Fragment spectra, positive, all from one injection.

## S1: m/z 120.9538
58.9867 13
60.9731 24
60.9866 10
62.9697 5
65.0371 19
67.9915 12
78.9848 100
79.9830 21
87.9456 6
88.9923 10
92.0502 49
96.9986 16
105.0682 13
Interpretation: No confident match or formula. Observed at 28.4 min.

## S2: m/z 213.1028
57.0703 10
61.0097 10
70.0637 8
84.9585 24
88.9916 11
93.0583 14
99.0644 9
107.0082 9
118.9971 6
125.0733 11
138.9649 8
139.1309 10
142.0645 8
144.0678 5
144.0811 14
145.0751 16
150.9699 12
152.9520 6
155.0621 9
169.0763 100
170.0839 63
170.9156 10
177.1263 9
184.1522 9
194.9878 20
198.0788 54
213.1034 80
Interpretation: Ion C13H13N2O+, likely [M+H]+ of C13H12N2O; structure open. (p = 0.97). Observed at 28.4 min.
Chance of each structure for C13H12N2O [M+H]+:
- Harmine, COc1ccc2c(c1)[nH]c1c(C)nccc12: 0.34
- 6-Methoxyharman, COc1ccc2[nH]c3c(C)nccc3c2c1: 0.07
- not listed: 0.59
Peak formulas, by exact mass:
- m/z 93.0583 C6H7N+•
- m/z 142.0645 C10H8N+ (loss of C3H5NO)
- m/z 144.0811 C10H10N+ (loss of C3H3NO)
- m/z 169.0763 C11H9N2+ (loss of C2H4O)
- m/z 170.0839 C11H10N2+•
- m/z 198.0788 C12H10N2O+•
- m/z 213.1034 C13H13N2O+ precursor

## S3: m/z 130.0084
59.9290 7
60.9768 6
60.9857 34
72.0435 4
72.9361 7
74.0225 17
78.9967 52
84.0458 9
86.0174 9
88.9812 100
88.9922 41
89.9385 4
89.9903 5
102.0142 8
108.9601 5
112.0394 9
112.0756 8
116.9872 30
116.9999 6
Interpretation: Unknown. Observed at 28.5 min.

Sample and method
Source: Pseudomonas aeruginosa
Mass spectrometer: timsTOF Pro
Sample: material: bacterial cell pellet; method: reversed-phase C18 LC-MS, ESI positive, timsTOF Pro; time: grown to OD600 about 2; extract: methanol; strain: isolate F1864; medium: LB medium
Title: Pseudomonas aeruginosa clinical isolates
Keywords: Pseudomonas aeruginosa
MassIVE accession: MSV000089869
